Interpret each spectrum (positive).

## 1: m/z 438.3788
45.0324 4
89.0595 15
133.0852 8
151.0964 2
177.1106 2
195.1232 2
221.1387 2
239.1484 100 C10H23O6+ (loss of C13H29N)
239.2234 3
240.1496 3
390.2627 2
421.3510 11 C23H49O6+ (loss of NH3)
438.3763 9 C23H52NO6+ (precursor)
ID: Ion C23H52NO6+, likely [M+NH4]+ of C23H48O6; structure open. Elutes at 4.0 min.
Possible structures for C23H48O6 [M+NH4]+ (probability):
2-[2-[2-[2-(2-tridecoxyethoxy)ethoxy]ethoxy]ethoxy]ethanol, CCCCCCCCCCCCCOCCOCCOCCOCCOCCO 0.16
CCCCCCCCCCCC(C)OCCOCCOCCOCCOCCO (in silico) 0.12
something else 0.72

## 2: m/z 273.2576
43.0536 10 C3H7+
61.0505 12
69.0694 21 C5H9+
81.0700 26 C6H9+ (loss of C14H24)
95.0853 43 C7H11+ (loss of C13H22)
105.0697 20 C8H9+ (loss of C12H24)
107.0857 58 C8H11+ (loss of C12H22)
107.1067 10
109.1015 33 C8H13+ (loss of C12H20)
121.1015 59 C9H13+ (loss of C11H20)
123.1155 11 C9H15+ (loss of C11H18)
133.1005 10 C10H13+ (loss of C10H20)
147.1165 18 C11H15+ (loss of C9H18)
149.1328 27 C11H17+ (loss of C9H16)
163.1481 100 C12H19+ (loss of C8H14)
177.1647 18
191.1786 33 C14H23+ (loss of C6H10)
203.1792 15 C15H23+ (loss of C5H10)
ID: Composition C20H33+; not identified further. Elutes at 5.1 min.

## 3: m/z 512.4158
45.0333 26 C2H5O+
85.0992 3
87.0417 2
89.0599 70 C4H9O2+
99.9867 3
133.0860 100 C6H13O3+
133.1278 4
134.0869 4
151.0958 4
177.1114 34 C8H17O4+
217.9581 2
221.1372 3
239.1497 6 C10H23O6+
283.1699 6
327.2013 65 C14H31O8+ (loss of C12H27N)
327.2717 2
328.2051 3
402.8499 2
ID: Ion C26H58NO8+, likely [M+NH4]+ of C26H54O8; structure open. Elutes at 3.5 min.
Possible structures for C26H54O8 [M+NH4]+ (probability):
Dodecylheptaglycol, CCCCCCCCCCCCOCCOCCOCCOCCOCCOCCOCCO 0.30
CCCCCCCCCCC(C)OCCOCCOCCOCCOCCOCCOCCO (in silico) 0.05
something else 0.65

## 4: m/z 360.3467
42.0330 5 C2H4N+
43.0536 38 C3H7+
44.0494 14 C2H6N+
57.0698 80 C4H9+
66.9847 4
68.0495 7 C4H6N+
70.0654 100 C4H8N+
70.0957 5
71.0848 11 C5H11+
74.0592 13 C3H8NO+
77.0375 12 C6H5+
86.0591 14 C4H8NO+
88.0751 81 C4H10NO+
102.0914 31 C5H12NO+
150.1127 7 C6H16NO3+
177.0880 6
181.0866 9
298.3067 15
ID: Composition C21H46NO3+; not identified further. Elutes at 1.7 min.
Possible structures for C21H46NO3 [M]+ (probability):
CCCCCCCCCCCCCCC[N+](CCO)(CCO)CCO (in silico) 0.15
something else 0.85

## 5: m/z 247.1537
41.0376 3
55.0168 32 C3H3O+ (loss of C9H20O4)
57.0342 3
59.0491 28 C3H7O+ (loss of C9H16O4)
71.0484 2
73.0287 5 C3H5O2+ (loss of C9H18O3)
113.0595 100 C6H9O2+ (loss of C6H14O3)
113.1126 3
113.1249 1
117.0918 7 C6H13O2+ (loss of C6H10O3)
131.0708 2
193.1585 1
206.1934 1
ID: Ion C12H23O5+, likely [M+H]+ of C12H22O5; structure open. Elutes at 1.7 min.

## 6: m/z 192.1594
41.0380 18 C3H5+ (loss of C6H17NO3)
42.0334 5 C2H4N+ (loss of C7H18O3)
43.0537 8 C3H7+ (loss of C6H15NO3)
55.0540 10 C4H7+ (loss of C5H15NO3)
56.0495 15 C3H6N+ (loss of C6H16O3)
58.0643 8 C3H8N+ (loss of C6H14O3)
59.0489 43 C3H7O+ (loss of C6H15NO2)
69.0694 7 C5H9+ (loss of C4H13NO3)
70.0651 10 C4H8N+ (loss of C5H14O3)
79.0538 6 C6H7+ (loss of C3H15NO3)
81.0698 11 C6H9+ (loss of C3H13NO3)
96.0805 5 C6H10N+ (loss of C3H12O3)
98.0965 100 C6H12N+ (loss of C3H10O3)
114.0910 6 C6H12NO+ (loss of C3H10O2)
116.1069 25 C6H14NO+ (loss of C3H8O2)
156.1383 21 C9H18NO+ (loss of 2 H2O)
174.1487 48 C9H20NO2+ (loss of H2O)
192.1589 12 C9H22NO3+ (precursor)
ID: Putatively Triisopropanolamine (C9H21NO3, [M+H]+): CC(O)CN(CC(C)O)CC(C)O No standard was run, so an isomer is possible. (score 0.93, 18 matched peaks). Elutes at 0.4 min.

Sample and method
Sample metadata: run type: blank
Data set: Thapsia Chemical Defense
MassIVE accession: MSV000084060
